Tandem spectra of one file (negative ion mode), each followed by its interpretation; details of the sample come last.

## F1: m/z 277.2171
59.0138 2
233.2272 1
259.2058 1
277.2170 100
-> Main product ions: 233.2272 C17H29-, 59.0138 C2H3O2-. The ion is C18H29O2-. CE 27.5.

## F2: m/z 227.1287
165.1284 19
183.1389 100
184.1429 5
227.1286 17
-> Assigned ions: 183.1389 C11H19O2-, 165.1284 C11H17O-. The ion is C12H19O4-. CE 27.5.

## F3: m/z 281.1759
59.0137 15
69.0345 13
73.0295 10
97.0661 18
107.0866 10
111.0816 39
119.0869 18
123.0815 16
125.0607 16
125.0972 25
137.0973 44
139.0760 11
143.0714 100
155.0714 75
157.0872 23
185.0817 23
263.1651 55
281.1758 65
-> Fragments: 263.1651 C16H23O3-, 155.0714 C8H11O3-, 143.0714 C7H11O3-, 137.0973 C9H13O-, 125.0972 C8H13O-, 111.0816 C7H11O-. The ion is C16H25O4-. CE 27.5.

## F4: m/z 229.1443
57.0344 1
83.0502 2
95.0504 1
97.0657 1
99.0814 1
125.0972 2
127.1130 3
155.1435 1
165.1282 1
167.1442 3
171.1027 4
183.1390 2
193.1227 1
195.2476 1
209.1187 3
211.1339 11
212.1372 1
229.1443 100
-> The ion is C12H21O4-. CE 27.5.

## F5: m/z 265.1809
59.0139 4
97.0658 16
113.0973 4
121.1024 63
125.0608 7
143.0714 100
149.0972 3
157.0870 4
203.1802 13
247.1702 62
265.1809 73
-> Main product ions: 143.0714 C7H11O3-, 121.1024 C9H13-. The ion is C16H25O3-. CE 27.5.

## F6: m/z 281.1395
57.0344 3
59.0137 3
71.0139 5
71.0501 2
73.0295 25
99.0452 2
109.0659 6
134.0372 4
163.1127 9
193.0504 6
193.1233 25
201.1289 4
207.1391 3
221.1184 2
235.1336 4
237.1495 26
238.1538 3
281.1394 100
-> Assigned ions: 237.1495 C14H21O3-, 193.1233 C12H17O2-, 163.1127 C11H15O-, 73.0295 C3H5O2-. The ion is C15H21O5-. CE 27.5.

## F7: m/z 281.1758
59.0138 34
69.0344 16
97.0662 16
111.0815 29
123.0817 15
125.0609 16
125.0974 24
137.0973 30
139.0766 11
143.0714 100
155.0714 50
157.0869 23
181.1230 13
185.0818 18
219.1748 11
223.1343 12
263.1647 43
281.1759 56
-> Main product ions: 155.0714 C8H11O3-, 143.0714 C7H11O3-, 137.0973 C9H13O-, 59.0138 C2H3O2-. The ion is C16H25O4-. CE 27.5.

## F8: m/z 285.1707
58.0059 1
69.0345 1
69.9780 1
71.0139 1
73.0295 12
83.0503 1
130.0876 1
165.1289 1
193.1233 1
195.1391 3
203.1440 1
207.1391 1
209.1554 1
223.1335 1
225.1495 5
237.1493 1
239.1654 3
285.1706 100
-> Fragments: 239.1654 C14H23O3-, 225.1495 C13H21O3-, 195.1391 C12H19O2-, 73.0295 C3H5O2-. The ion is C15H25O5-. CE 27.5.

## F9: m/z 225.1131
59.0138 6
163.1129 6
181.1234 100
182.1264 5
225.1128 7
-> Fragments: 181.1234 C11H17O2-, 163.1129 C11H15O-, 59.0138 C2H3O2-. Likely formula C12H18O4 ([M-H]-, ion C12H17O4-). CE 27.5.

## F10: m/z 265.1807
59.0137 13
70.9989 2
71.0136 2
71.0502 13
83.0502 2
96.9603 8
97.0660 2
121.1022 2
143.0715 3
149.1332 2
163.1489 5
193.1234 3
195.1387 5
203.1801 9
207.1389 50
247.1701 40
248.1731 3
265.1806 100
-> Main product ions: 207.1389 C13H19O2-, 71.0502 C4H7O-, 59.0137 C2H3O2-. The ion is C16H25O3-. CE 27.5.

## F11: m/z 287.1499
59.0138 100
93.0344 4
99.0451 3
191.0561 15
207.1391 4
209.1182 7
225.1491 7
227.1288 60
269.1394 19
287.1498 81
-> Fragment formulas: 269.1394 C14H21O5-, 227.1288 C12H19O4-, 209.1182 C12H17O3-, 191.0561 C7H11O6-, 59.0138 C2H3O2-. The ion is C14H23O6-. CE 27.5.

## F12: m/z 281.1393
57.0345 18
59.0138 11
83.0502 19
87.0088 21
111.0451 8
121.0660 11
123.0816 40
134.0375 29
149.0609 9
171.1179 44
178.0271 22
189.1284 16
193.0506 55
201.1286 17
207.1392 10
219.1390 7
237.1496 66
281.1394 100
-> Assigned ions: 237.1496 C14H21O3-, 193.0506 C10H9O4-. The ion is C15H21O5-. CE 27.5.

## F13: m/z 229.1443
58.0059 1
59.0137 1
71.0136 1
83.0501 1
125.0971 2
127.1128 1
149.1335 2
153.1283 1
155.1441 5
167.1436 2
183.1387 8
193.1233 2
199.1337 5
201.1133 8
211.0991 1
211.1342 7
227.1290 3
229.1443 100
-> Fragment formulas: 211.1342 C12H19O3-, 201.1133 C10H17O4-, 183.1387 C11H19O2-. The ion is C12H21O4-. CE 27.5.

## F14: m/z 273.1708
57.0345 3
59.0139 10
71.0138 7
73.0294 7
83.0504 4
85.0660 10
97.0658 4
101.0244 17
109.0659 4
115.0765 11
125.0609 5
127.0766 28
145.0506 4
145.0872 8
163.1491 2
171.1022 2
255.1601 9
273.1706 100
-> The ion is C14H25O5-. CE 27.5.

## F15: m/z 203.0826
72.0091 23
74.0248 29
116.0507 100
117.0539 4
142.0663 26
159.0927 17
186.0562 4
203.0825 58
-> Losses: H3N (ammonia) to 186.0562, CO2 (carbon dioxide) to 159.0927. Diagnostic: 74.0248 glycinate. Putatively Tryptophan (C11H12N2O2, [M-H]-): NC(Cc1c[nH]c2ccccc12)C(=O)O Isomers are not excluded. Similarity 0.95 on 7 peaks. CE 27.5.

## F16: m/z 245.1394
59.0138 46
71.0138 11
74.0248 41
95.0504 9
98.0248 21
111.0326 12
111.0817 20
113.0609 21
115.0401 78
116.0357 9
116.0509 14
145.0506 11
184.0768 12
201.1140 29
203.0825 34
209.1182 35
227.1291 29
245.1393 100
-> The ion is C12H21O5-. CE 27.5.

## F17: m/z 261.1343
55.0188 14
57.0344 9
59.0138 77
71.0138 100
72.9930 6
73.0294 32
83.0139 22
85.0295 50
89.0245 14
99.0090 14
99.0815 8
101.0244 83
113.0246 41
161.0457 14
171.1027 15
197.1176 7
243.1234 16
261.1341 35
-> Peaks explained: 101.0244 C4H5O3-, 85.0295 C4H5O2-, 71.0138 C3H3O2-, 59.0138 C2H3O2-. Likely formula C12H22O6 ([M-H]-, ion C12H21O6-). CE 27.5.

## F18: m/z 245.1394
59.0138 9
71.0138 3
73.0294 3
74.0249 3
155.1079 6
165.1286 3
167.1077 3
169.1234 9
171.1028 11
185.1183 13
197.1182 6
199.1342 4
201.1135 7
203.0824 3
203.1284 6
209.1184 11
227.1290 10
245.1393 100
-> Fragments: 209.1184 C12H17O3-, 185.1183 C10H17O3-. The ion is C12H21O5-. CE 27.5.

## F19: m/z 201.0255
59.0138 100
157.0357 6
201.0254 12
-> No confident match or formula. CE 27.5.

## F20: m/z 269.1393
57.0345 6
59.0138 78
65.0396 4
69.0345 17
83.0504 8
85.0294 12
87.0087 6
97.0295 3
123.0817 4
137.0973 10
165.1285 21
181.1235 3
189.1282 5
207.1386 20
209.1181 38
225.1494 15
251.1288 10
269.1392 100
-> Fragment formulas: 209.1181 C12H17O3-, 165.1285 C11H17O-, 59.0138 C2H3O2-. The ion is C14H21O5-. CE 27.5.

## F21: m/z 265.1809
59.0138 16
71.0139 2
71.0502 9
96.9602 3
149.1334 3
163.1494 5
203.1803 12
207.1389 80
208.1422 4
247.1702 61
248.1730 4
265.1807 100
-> Peaks explained: 247.1702 C16H23O2-, 207.1389 C13H19O2-. The ion is C16H25O3-. CE 27.5.

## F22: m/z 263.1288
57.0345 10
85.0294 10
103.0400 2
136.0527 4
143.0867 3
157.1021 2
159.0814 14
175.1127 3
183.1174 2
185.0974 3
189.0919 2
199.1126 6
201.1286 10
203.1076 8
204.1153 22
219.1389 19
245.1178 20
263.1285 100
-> Assigned ions: 219.1389 C14H19O2-, 159.0814 C11H11O-. The ion is C15H19O4-. CE 27.5.

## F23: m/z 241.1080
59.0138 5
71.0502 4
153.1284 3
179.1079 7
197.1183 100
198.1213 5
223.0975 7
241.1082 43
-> Main product ions: 223.0975 C12H15O4-, 197.1183 C11H17O3-. Likely formula C12H18O5 ([M-H]-, ion C12H17O5-). CE 27.5.

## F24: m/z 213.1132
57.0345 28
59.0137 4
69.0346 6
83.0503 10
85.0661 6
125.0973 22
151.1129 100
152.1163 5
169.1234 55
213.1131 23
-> Fragment formulas: 169.1234 C10H17O2-, 151.1129 C10H15O-, 125.0973 C8H13O-, 83.0503 C5H7O-, 69.0346 C4H5O-, 57.0345 C3H5O-. Likely formula C11H18O4 ([M-H]-, ion C11H17O4-). CE 27.5.

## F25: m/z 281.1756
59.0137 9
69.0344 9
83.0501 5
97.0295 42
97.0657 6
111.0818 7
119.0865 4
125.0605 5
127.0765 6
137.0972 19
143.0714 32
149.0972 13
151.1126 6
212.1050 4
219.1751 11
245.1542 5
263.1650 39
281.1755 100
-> Main product ions: 149.0972 C10H13O-, 143.0714 C7H11O3-, 137.0972 C9H13O-, 97.0295 C5H5O2-. The ion is C16H25O4-. CE 27.5.

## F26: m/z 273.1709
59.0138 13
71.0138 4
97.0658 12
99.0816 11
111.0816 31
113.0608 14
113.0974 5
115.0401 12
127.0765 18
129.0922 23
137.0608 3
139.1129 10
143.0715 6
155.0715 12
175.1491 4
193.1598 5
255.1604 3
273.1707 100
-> Main product ions: 129.0922 C7H13O2-, 127.0765 C7H11O2-, 111.0816 C7H11O-. The ion is C14H25O5-. CE 27.5.

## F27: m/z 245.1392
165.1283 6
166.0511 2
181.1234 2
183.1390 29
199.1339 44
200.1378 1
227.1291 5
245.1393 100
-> Assigned ions: 199.1339 C11H19O3-, 183.1390 C11H19O2-. The ion is C12H21O5-. CE 27.5.

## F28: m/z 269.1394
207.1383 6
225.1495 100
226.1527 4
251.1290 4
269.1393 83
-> Likely formula C14H22O5 ([M-H]-, ion C14H21O5-). CE 27.5.
Chance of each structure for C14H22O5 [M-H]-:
- O=C(O)C(O)C(C(=O)O)C12CCCCC1CCCC2: 0.07
- other: 0.93

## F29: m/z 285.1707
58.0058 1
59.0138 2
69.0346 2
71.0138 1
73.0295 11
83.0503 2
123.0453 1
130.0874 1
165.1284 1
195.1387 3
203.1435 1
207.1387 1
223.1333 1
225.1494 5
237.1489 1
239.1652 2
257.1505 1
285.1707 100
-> Peaks explained: 239.1652 C14H23O3-, 225.1494 C13H21O3-, 195.1387 C12H19O2-, 73.0295 C3H5O2-. The ion is C15H25O5-. CE 27.5.

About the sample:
Source given for the study: Lycium chinense
MS platform: Q Exactive
Title: Reference metabolome of Lycium chinense, several tissues, redundant spectra removed
